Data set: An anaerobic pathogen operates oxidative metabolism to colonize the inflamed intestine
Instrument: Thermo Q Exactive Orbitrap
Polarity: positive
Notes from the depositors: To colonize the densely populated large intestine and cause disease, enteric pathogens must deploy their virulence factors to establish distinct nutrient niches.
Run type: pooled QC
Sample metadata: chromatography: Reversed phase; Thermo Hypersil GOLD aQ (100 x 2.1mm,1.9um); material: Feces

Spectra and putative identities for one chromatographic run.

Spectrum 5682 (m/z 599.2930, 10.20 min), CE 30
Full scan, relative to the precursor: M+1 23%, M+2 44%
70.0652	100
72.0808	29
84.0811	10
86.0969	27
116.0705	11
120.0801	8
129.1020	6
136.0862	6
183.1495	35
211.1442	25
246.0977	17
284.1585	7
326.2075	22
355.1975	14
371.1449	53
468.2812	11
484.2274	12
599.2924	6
Ion C27H43N4O11+, likely [M+H]+ of C27H42N4O11; structure open. Confidence 0.91.
Peaks:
- 599.2924 precursor
- 371.1449 C16H23N2O8+
- 326.2075 C16H28N3O4+
- 246.0977 C10H16NO6+
- 211.1442 C11H19N2O2+
- 183.1495 C10H19N2O+
- 136.0862 C7H10N3+
- 129.1020 C6H13N2O+
- 120.0801 C8H10N+
- 116.0705 C5H10NO2+
- 86.0969 C5H12N+
- 84.0811 C5H10N+
- 72.0808 C4H10N+
- 70.0652 C4H8N+

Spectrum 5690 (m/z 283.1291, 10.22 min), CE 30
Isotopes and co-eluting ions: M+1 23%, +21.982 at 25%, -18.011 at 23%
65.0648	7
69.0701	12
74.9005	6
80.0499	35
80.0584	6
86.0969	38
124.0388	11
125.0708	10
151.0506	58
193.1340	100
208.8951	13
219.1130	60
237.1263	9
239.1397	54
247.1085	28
Ion C13H19N2O5+, likely [M+H]+ of C13H18N2O5; structure open. Class: Carboxylic acids and derivatives. Confidence 0.98.
Peaks:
- 247.1085 C13H15N2O3+ loss of 2 H2O
- 239.1397 C12H19N2O3+ loss of CO2
- 219.1130 C12H15N2O2+ loss of CH2O2 + H2O
- 193.1340 C11H17N2O+ loss of C2H2O4
- 151.0506 C7H7N2O2+
- 125.0708 C6H9N2O+
- 124.0388 C6H6NO2+
- 86.0969 C5H12N+
- 80.0499 C5H6N+
- 69.0701 C5H9+
Structure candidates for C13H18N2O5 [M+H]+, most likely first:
- CCC(C)C(NC(=O)Cn1cccc1C(=O)O)C(=O)O (in silico) 0.13
- other 0.87

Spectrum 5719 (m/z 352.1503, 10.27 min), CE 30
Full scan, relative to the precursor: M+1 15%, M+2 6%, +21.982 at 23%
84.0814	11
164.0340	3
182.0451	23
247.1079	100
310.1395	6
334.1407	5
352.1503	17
Ion C16H22N3O6+, likely [M+H]+ of C16H21N3O6; structure open. Class: Carboxylic acids and derivatives. Confidence 0.92.
Peaks:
- 352.1503 precursor
- 334.1407 C16H20N3O5+ loss of H2O
- 310.1395 C14H20N3O5+ loss of C2H2O
- 247.1079 C13H15N2O3+
- 182.0451 C8H8NO4+
- 84.0814 C5H10N+

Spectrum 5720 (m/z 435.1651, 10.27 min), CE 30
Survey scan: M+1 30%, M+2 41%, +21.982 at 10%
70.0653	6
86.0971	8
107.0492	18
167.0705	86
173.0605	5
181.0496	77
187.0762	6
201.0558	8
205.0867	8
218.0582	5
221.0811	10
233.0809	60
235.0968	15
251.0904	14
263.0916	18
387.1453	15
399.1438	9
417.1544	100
Ion C22H27O9+, likely [M+H]+ of C22H26O9; structure open. Class: Furanoid lignans. Confidence 0.98.
Peaks:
- 417.1544 C22H25O8+ loss of H2O
- 399.1438 C22H23O7+ loss of 2 H2O
- 387.1453 C21H23O7+ loss of CH4O2
- 263.0916 C14H15O5+
- 235.0968 C13H15O4+
- 233.0809 C13H13O4+
- 221.0811 C12H13O4+
- 205.0867 C12H13O3+
- 187.0762 C12H11O2+
- 181.0496 C9H9O4+
- 173.0605 C11H9O2+
- 167.0705 C9H11O3+
- 107.0492 C7H7O+
Structure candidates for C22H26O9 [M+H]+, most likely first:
- Ciwujiatone, COc1cc(C(=O)C2COC(c3cc(OC)c(O)c(OC)c3)C2CO)cc(OC)c1O 0.45
- COc1cc(C2OCC3C2COC3(O)c2cc(OC)c(O)c(OC)c2)cc(OC)c1O (in silico) 0.03
- other 0.52

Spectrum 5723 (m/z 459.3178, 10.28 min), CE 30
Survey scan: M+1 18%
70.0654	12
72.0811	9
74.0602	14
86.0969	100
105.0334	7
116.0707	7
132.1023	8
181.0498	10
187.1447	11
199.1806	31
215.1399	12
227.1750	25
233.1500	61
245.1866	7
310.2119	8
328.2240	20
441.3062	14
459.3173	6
Ion C22H43N4O6+, likely [M+H]+ of C22H42N4O6; structure open. Class: Polypeptides. Confidence 0.98.
Peaks:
- 459.3173 precursor
- 441.3062 C22H41N4O5+ loss of H2O
- 328.2240 C16H30N3O4+
- 310.2119 C16H28N3O3+
- 245.1866 C12H25N2O3+
- 233.1500 C10H21N2O4+
- 227.1750 C12H23N2O2+
- 215.1399 C10H19N2O3+
- 199.1806 C11H23N2O+
- 187.1447 C9H19N2O2+
- 181.0498 C9H9O4+
- 132.1023 C6H14NO2+
- 116.0707 C5H10NO2+
- 105.0334 C7H5O+
- 86.0969 C5H12N+
- 74.0602 C3H8NO+
- 72.0811 C4H10N+
- 70.0654 C4H8N+

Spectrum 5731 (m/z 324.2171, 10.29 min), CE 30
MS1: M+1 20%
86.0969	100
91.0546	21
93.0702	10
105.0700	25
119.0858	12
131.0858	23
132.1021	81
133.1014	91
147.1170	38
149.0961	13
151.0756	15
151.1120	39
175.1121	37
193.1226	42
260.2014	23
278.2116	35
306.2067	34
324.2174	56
JA-L-Ile, C18H29NO4, [M+H]+, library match (level 2). SMILES CCC=CCC1C(=O)CCC1CC(=O)NC(C(=O)O)C(C)CC Isomers are not excluded. Compound class: Carboxylic acids and derivatives.
Peaks:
- 324.2174 precursor
- 306.2067 C18H28NO3+ loss of H2O
- 278.2116 C17H28NO2+ loss of CH2O2
- 260.2014 C17H26NO+ loss of CH2O2 + H2O
- 193.1226 C12H17O2+
- 175.1121 C12H15O+
- 151.1120 C10H15O+
- 149.0961 C10H13O+
- 147.1170 C11H15+
- 133.1014 C10H13+
- 132.1021 C6H14NO2+
- 131.0858 C10H11+
- 119.0858 C9H11+
- 105.0700 C8H9+
- 93.0702 C7H9+
- 91.0546 C7H7+
- 86.0969 C5H12N+

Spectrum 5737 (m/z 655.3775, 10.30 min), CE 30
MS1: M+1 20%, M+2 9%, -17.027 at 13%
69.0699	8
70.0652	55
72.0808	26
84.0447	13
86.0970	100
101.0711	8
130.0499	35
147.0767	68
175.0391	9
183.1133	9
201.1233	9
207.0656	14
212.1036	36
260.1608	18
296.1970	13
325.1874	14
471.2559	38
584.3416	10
Ion C29H51N8O9+, likely [M+H]+ of C29H50N8O9; structure open. Class: Polypeptides. Confidence 0.97.
Peaks:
- 584.3416 C26H46N7O8+ loss of C3H5NO
- 471.2559 C20H35N6O7+
- 325.1874 C15H25N4O4+
- 296.1970 C15H26N3O3+
- 260.1608 C11H22N3O4+
- 212.1036 C9H14N3O3+
- 207.0656 C11H11O4+
- 201.1233 C9H17N2O3+
- 183.1133 C9H15N2O2+
- 175.0391 C10H7O3+
- 147.0767 C5H11N2O3+
- 130.0499 C5H8NO3+
- 101.0711 C4H9N2O+
- 86.0970 C5H12N+
- 84.0447 C4H6NO+
- 72.0808 C4H10N+
- 70.0652 C4H8N+
- 69.0699 C5H9+

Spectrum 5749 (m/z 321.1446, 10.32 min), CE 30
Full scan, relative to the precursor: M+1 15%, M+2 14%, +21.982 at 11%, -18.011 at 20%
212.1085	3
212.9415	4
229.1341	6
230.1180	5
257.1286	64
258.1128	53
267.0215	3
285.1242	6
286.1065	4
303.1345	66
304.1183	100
Composition C16H21N2O5+; not identified further. Confidence 1.00.
Peaks:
- 304.1183 C16H18NO5+ loss of NH3
- 303.1345 C16H19N2O4+ loss of H2O
- 285.1242 C16H17N2O3+ loss of 2 H2O
- 258.1128 C15H16NO3+ loss of CH5NO2
- 257.1286 C15H17N2O2+ loss of CH2O2 + H2O
- 230.1180 C14H16NO2+ loss of C2H5NO3
- 229.1341 C14H17N2O+ loss of C2H4O4

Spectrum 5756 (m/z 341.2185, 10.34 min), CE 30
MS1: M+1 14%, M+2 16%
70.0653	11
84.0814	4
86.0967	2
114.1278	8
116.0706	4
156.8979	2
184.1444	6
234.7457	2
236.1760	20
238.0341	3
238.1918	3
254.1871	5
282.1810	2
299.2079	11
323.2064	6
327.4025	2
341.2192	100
Composition C16H29N4O4+; not identified further. Class: Carboxylic acids and derivatives. Confidence 1.00.
Peaks:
- 341.2192 precursor
- 299.2079 C14H27N4O3+ loss of C2H2O
- 282.1810 C14H24N3O3+ loss of C2H5NO
- 254.1871 C13H24N3O2+ loss of C3H5NO2
- 238.1918 C13H24N3O+
- 236.1760 C13H22N3O+
- 184.1444 C9H18N3O+
- 116.0706 C5H10NO2+
- 114.1278 C7H16N+
- 86.0967 C5H12N+
- 84.0814 C5H10N+
- 70.0653 C4H8N+

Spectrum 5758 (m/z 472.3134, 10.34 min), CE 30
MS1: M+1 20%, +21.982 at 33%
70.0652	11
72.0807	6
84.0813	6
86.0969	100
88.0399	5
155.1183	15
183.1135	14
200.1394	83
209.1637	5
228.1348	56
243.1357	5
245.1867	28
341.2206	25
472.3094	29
Ion C22H42N5O6+, likely [M+H]+ of C22H41N5O6; structure open. Confidence 0.98.
Peaks:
- 472.3094 precursor
- 245.1867 C12H25N2O3+
- 228.1348 C10H18N3O3+
- 200.1394 C9H18N3O2+
- 183.1135 C9H15N2O2+
- 155.1183 C8H15N2O+
- 88.0399 C3H6NO2+
- 86.0969 C5H12N+
- 84.0813 C5H10N+
- 72.0807 C4H10N+
- 70.0652 C4H8N+

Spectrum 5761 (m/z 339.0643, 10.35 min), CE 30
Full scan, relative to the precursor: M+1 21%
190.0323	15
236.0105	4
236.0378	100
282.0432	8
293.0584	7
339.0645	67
Ion C14H15N2O6S+, likely [M+H]+ of C14H14N2O6S; structure open. Class: Carboxylic acids and derivatives. Confidence 0.97.
Peaks:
- 339.0645 precursor
- 293.0584 C13H13N2O4S+ loss of CH2O2
- 282.0432 C12H12NO5S+ loss of C2H3NO
- 236.0378 C11H10NO3S+
- 190.0323 C10H8NOS+

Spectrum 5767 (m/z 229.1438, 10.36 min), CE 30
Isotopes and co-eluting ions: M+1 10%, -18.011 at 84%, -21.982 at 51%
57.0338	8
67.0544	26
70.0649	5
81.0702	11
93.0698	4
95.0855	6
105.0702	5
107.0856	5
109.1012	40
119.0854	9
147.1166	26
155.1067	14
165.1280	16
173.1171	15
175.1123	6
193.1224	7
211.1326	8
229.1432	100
Level 4: C12H21O4+.
Peaks:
- 229.1432 precursor
- 211.1326 C12H19O3+ loss of H2O
- 193.1224 C12H17O2+ loss of 2 H2O
- 175.1123 C12H15O+ loss of 3 H2O
- 173.1171 C9H17O3+ loss of C3H4O
- 165.1280 C11H17O+ loss of CH2O2 + H2O
- 155.1067 C9H15O2+ loss of C3H6O2
- 147.1166 C11H15+ loss of CH6O4
- 119.0854 C9H11+
- 109.1012 C8H13+
- 107.0856 C8H11+
- 105.0702 C8H9+
- 95.0855 C7H11+
- 93.0698 C7H9+
- 81.0702 C6H9+
- 67.0544 C5H7+
- 57.0338 C3H5O+

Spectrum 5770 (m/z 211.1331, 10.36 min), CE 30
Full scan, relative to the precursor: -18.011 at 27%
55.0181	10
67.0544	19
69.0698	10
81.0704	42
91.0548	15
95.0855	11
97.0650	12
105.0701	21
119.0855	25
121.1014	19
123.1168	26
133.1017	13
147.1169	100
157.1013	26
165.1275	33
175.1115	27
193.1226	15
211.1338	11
Composition C12H19O3+; not identified further. Confidence 1.00.
Peaks:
- 211.1338 precursor
- 193.1226 C12H17O2+ loss of H2O
- 175.1115 C12H15O+ loss of 2 H2O
- 165.1275 C11H17O+ loss of CH2O2
- 157.1013 C12H13+ loss of 3 H2O
- 147.1169 C11H15+ loss of CH2O2 + H2O
- 133.1017 C10H13+ loss of C2H6O3
- 123.1168 C9H15+ loss of C3H4O3
- 121.1014 C9H13+ loss of C3H6O3
- 119.0855 C9H11+ loss of C3H8O3
- 105.0701 C8H9+
- 97.0650 C6H9O+
- 95.0855 C7H11+
- 91.0548 C7H7+
- 81.0704 C6H9+
- 69.0698 C5H9+
- 67.0544 C5H7+
- 55.0181 C3H3O+

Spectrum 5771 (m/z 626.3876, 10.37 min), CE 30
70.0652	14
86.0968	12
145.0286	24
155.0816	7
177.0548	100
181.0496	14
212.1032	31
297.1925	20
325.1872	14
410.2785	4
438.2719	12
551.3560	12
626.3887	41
Ion C29H52N7O8+, likely [M+H]+ of C29H51N7O8; structure open. Class: Polypeptides. Confidence 0.98.
Peaks:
- 626.3887 precursor
- 551.3560 C27H47N6O6+ loss of C2H5NO2
- 438.2719 C21H36N5O5+
- 325.1872 C15H25N4O4+
- 297.1925 C14H25N4O3+
- 212.1032 C9H14N3O3+
- 181.0496 C9H9O4+
- 177.0548 C10H9O3+
- 155.0816 C7H11N2O2+
- 145.0286 C9H5O2+
- 86.0968 C5H12N+
- 70.0652 C4H8N+

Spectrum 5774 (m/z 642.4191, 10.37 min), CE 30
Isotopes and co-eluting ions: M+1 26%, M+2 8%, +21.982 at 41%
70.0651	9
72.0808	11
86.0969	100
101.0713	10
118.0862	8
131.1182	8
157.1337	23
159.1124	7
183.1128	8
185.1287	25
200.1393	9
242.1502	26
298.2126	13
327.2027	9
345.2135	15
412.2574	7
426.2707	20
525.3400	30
Ion C30H56N7O8+, likely [M+H]+ of C30H55N7O8; structure open. Class: Carboxylic acids and derivatives. Confidence 0.94.
Peaks:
- 525.3400 C25H45N6O6+
- 426.2707 C20H36N5O5+
- 345.2135 C15H29N4O5+
- 298.2126 C15H28N3O3+
- 242.1502 C11H20N3O3+
- 200.1393 C9H18N3O2+
- 185.1287 C9H17N2O2+
- 183.1128 C9H15N2O2+
- 159.1124 C7H15N2O2+
- 157.1337 C8H17N2O+
- 131.1182 C6H15N2O+
- 118.0862 C5H12NO2+
- 101.0713 C4H9N2O+
- 86.0969 C5H12N+
- 72.0808 C4H10N+
- 70.0651 C4H8N+

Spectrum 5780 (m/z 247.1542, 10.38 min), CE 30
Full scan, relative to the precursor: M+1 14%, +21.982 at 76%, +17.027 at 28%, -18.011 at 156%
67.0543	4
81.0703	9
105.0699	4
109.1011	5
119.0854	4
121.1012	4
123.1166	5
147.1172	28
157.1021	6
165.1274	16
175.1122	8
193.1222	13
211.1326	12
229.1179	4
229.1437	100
Ion C12H23O5+, likely [M+H]+ of C12H22O5; structure open. Confidence 0.98.
Peaks:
- 229.1437 C12H21O4+ loss of H2O
- 211.1326 C12H19O3+ loss of 2 H2O
- 193.1222 C12H17O2+ loss of 3 H2O
- 175.1122 C12H15O+ loss of H8O4
- 165.1274 C11H17O+ loss of CH6O4
- 157.1021 C12H13+ loss of H10O5
- 147.1172 C11H15+
- 123.1166 C9H15+
- 109.1011 C8H13+
- 105.0699 C8H9+
- 81.0703 C6H9+
Structure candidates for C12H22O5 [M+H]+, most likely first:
- 3-hydroxydodecanedioic acid, O=C(O)CCCCCCCCC(O)CC(=O)O 0.30
- 6-hydroxydodecanedioic acid, O=C(O)CCCCCC(O)CCCCC(=O)O 0.05
- 5-hydroxydodecanedioic acid, O=C(O)CCCCCCC(O)CCCC(=O)O 0.05
- 4-hydroxydodecanedioic acid, O=C(O)CCCCCCCC(O)CCC(=O)O (in silico) 0.05
- other 0.55

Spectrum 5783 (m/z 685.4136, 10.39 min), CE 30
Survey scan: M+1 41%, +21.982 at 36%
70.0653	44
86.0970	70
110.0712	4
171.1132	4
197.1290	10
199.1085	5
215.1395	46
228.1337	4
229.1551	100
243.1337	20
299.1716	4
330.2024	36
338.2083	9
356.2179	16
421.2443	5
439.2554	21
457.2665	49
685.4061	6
Ion C32H57N6O10+, likely [M+H]+ of C32H56N6O10; structure open. Confidence 0.96.
Peaks:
- 685.4061 precursor
- 457.2665 C21H37N4O7+
- 356.2179 C17H30N3O5+
- 338.2083 C17H28N3O4+
- 330.2024 C15H28N3O5+
- 299.1716 C13H23N4O4+
- 243.1337 C11H19N2O4+
- 229.1551 C11H21N2O3+
- 228.1337 C10H18N3O3+
- 215.1395 C10H19N2O3+
- 199.1085 C9H15N2O3+
- 197.1290 C10H17N2O2+
- 171.1132 C8H15N2O2+
- 110.0712 C5H8N3+
- 86.0970 C5H12N+
- 70.0653 C4H8N+

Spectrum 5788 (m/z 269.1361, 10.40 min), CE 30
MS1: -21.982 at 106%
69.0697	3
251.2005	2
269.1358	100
Ion C12H22NaO5+, likely [M+Na]+ of C12H22O5; structure open. Another ion of the same compound would help confirm this. Confidence 0.93.
Peaks:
- 269.1358 precursor
- 69.0697 C5H9+

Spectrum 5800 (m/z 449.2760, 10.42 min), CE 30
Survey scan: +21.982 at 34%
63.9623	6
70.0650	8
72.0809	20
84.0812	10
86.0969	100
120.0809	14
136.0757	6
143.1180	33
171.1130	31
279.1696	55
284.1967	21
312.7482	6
Ion C23H37N4O5+, likely [M+H]+ of C23H36N4O5; structure open. Class: Polypeptides. Confidence 0.97.
Peaks:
- 284.1967 C14H26N3O3+
- 171.1130 C8H15N2O2+
- 143.1180 C7H15N2O+
- 136.0757 C8H10NO+
- 120.0809 C8H10N+
- 86.0969 C5H12N+
- 84.0812 C5H10N+
- 72.0809 C4H10N+
- 70.0650 C4H8N+

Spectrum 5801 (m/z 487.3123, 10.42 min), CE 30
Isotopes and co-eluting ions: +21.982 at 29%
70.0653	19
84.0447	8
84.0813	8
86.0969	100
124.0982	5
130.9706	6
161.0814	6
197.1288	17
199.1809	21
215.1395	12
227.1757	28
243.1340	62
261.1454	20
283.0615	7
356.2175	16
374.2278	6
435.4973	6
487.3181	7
Ion C23H43N4O7+, likely [M+H]+ of C23H42N4O7; structure open. Confidence 0.91.
Peaks:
- 487.3181 precursor
- 374.2278 C17H32N3O6+
- 356.2175 C17H30N3O5+
- 261.1454 C11H21N2O5+
- 243.1340 C11H19N2O4+
- 227.1757 C12H23N2O2+
- 215.1395 C10H19N2O3+
- 199.1809 C11H23N2O+
- 197.1288 C10H17N2O2+
- 86.0969 C5H12N+
- 84.0813 C5H10N+
- 84.0447 C4H6NO+
- 70.0653 C4H8N+

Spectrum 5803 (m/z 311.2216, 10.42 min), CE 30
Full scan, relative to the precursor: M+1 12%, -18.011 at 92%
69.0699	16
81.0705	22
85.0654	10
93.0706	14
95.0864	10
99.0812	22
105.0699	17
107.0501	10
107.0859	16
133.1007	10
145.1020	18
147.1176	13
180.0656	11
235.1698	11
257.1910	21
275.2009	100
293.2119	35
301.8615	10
Composition C18H31O4+; not identified further. Confidence 1.00.
Peaks:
- 293.2119 C18H29O3+ loss of H2O
- 275.2009 C18H27O2+ loss of 2 H2O
- 257.1910 C18H25O+ loss of 3 H2O
- 235.1698 C15H23O2+ loss of C3H8O2
- 147.1176 C11H15+
- 145.1020 C11H13+
- 133.1007 C10H13+
- 107.0859 C8H11+
- 107.0501 C7H7O+
- 105.0699 C8H9+
- 99.0812 C6H11O+
- 95.0864 C7H11+
- 93.0706 C7H9+
- 85.0654 C5H9O+
- 81.0705 C6H9+
- 69.0699 C5H9+

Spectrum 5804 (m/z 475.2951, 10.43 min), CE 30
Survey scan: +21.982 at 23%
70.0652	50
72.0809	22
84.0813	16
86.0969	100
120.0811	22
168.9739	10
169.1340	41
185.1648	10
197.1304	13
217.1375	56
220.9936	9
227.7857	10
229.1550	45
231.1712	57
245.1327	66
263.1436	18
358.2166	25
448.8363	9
Ion C22H43N4O5S+, likely [M+H]+ of C22H42N4O5S; structure open. Confidence 0.93.
Peaks:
- 358.2166 C17H32N3O3S+
- 263.1436 C11H23N2O3S+
- 231.1712 C11H23N2O3+
- 229.1550 C11H21N2O3+
- 217.1375 C10H21N2OS+
- 185.1648 C10H21N2O+
- 169.1340 C9H17N2O+
- 120.0811 C8H10N+
- 86.0969 C5H12N+
- 84.0813 C5H10N+
- 72.0809 C4H10N+
- 70.0652 C4H8N+

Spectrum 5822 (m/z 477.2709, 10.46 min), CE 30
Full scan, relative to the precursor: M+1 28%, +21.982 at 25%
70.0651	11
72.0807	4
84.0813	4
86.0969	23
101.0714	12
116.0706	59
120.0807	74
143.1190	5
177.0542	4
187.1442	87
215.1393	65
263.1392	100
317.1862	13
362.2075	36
Ion C24H37N4O6+, likely [M+H]+ of C24H36N4O6; structure open. Class: Polypeptides. Confidence 1.00.
Peaks:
- 362.2075 C19H28N3O4+
- 317.1862 C18H25N2O3+
- 263.1392 C14H19N2O3+
- 215.1393 C10H19N2O3+
- 187.1442 C9H19N2O2+
- 143.1190 C7H15N2O+
- 120.0807 C8H10N+
- 116.0706 C5H10NO2+
- 101.0714 C4H9N2O+
- 86.0969 C5H12N+
- 84.0813 C5H10N+
- 72.0807 C4H10N+
- 70.0651 C4H8N+
Structure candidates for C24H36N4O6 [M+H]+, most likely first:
- CCC(C)C(NC(=O)C(N)C(C)O)C(=O)NC(Cc1ccccc1)C(=O)N1CCCC1C(=O)O (in silico) 0.19
- CC(C)CC(NC(=O)C(N)C(C)O)C(=O)NC(Cc1ccccc1)C(=O)N1CCCC1C(=O)O (in silico) 0.03
- other 0.78

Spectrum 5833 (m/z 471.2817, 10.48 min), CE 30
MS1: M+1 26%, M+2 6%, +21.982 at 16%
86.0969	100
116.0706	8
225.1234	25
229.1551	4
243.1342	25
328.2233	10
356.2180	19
Ion C22H39N4O7+, likely [M+H]+ of C22H38N4O7; structure open. Confidence 0.98.
Peaks:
- 356.2180 C17H30N3O5+
- 328.2233 C16H30N3O4+
- 243.1342 C11H19N2O4+
- 229.1551 C11H21N2O3+
- 225.1234 C11H17N2O3+
- 116.0706 C5H10NO2+
- 86.0969 C5H12N+

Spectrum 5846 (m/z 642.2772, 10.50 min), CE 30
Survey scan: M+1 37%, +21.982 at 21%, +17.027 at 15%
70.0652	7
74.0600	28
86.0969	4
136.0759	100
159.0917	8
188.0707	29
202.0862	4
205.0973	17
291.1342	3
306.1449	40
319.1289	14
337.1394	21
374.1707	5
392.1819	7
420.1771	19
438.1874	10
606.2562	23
Ion C31H40N5O10+, likely [M+H]+ of C31H39N5O10; structure open. Class: Carboxylic acids and derivatives. Confidence 0.98.
Peaks:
- 606.2562 C31H36N5O8+ loss of 2 H2O
- 438.1874 C20H28N3O8+
- 420.1771 C20H26N3O7+
- 392.1819 C19H26N3O6+
- 374.1707 C19H24N3O5+
- 337.1394 C16H21N2O6+
- 319.1289 C16H19N2O5+
- 306.1449 C15H20N3O4+
- 205.0973 C11H13N2O2+
- 202.0862 C12H12NO2+
- 188.0707 C11H10NO2+
- 159.0917 C10H11N2+
- 136.0759 C8H10NO+
- 74.0600 C3H8NO+
- 70.0652 C4H8N+
Structure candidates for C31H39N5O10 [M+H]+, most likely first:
- CC(O)C(=O)NC(C(=O)NC(Cc1ccc(O)cc1)C(=O)NC(C(=O)NC(Cc1c[nH]c2ccccc12)C(=O)O)C(C)O)C(C)O (in silico) 0.21
- other 0.79

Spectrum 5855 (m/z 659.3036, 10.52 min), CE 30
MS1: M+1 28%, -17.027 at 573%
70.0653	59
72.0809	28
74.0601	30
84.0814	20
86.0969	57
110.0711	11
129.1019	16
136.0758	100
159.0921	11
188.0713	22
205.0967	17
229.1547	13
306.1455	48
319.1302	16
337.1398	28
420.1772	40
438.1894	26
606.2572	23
Composition C31H43N6O10+; not identified further. Another ion of the same compound would help confirm this. Confidence 0.97.
Peaks:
- 606.2572 C31H36N5O8+ loss of 2 H2O + NH3
- 420.1772 C20H26N3O7+
- 337.1398 C16H21N2O6+
- 319.1302 C17H15N6O+
- 306.1455 C15H20N3O4+
- 229.1547 C11H21N2O3+
- 205.0967 C11H13N2O2+
- 188.0713 C11H10NO2+
- 159.0921 C10H11N2+
- 136.0758 C8H10NO+
- 129.1019 C6H13N2O+
- 110.0711 C5H8N3+
- 86.0969 C5H12N+
- 84.0814 C5H10N+
- 74.0601 C3H8NO+
- 72.0809 C4H10N+
- 70.0653 C4H8N+

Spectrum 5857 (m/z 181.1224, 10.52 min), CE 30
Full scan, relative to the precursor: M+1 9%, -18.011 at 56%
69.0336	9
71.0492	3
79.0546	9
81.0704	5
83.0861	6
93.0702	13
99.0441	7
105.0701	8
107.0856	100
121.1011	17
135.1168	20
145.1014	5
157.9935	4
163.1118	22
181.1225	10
[M+H]+ of C11H16O2. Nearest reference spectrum Dihydroactinidiolide, CC1(C)CCCC2(C)OC(=O)C=C12; the fit is partial, so an isomer is as likely. Class: Organoheterocyclic compounds > Benzofurans.
Peaks:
- 181.1225 precursor
- 163.1118 C11H15O+ loss of H2O
- 145.1014 C11H13+ loss of 2 H2O
- 135.1168 C10H15+ loss of CH2O2
- 121.1011 C9H13+ loss of C2H4O2
- 107.0856 C8H11+ loss of C3H6O2
- 105.0701 C8H9+ loss of C3H8O2
- 93.0702 C7H9+ loss of C4H8O2
- 83.0861 C6H11+ loss of C5H6O2
- 81.0704 C6H9+
- 79.0546 C6H7+
- 69.0336 C4H5O+

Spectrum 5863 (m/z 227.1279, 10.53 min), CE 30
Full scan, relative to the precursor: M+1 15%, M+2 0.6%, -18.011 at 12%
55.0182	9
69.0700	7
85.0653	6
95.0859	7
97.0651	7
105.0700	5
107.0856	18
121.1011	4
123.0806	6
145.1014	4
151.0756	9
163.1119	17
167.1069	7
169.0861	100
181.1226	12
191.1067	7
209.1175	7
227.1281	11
Composition C12H19O4+; not identified further. Confidence 1.00.
Peaks:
- 227.1281 precursor
- 209.1175 C12H17O3+ loss of H2O
- 191.1067 C12H15O2+ loss of 2 H2O
- 181.1226 C11H17O2+ loss of CH2O2
- 169.0861 C9H13O3+ loss of C3H6O
- 167.1069 C10H15O2+ loss of C2H4O2
- 163.1119 C11H15O+ loss of CH2O2 + H2O
- 151.0756 C9H11O2+ loss of C3H8O2
- 145.1014 C11H13+ loss of CH6O4
- 123.0806 C8H11O+
- 121.1011 C9H13+
- 107.0856 C8H11+
- 105.0700 C8H9+
- 97.0651 C6H9O+
- 95.0859 C7H11+
- 85.0653 C5H9O+
- 69.0700 C5H9+
- 55.0182 C3H3O+

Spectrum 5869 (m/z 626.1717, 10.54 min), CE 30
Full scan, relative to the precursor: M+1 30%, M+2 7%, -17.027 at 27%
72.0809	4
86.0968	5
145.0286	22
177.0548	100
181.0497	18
Composition C27H32NO16+; not identified further. Confidence 0.99.
Peaks:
- 181.0497 C9H9O4+
- 177.0548 C10H9O3+
- 145.0286 C9H5O2+
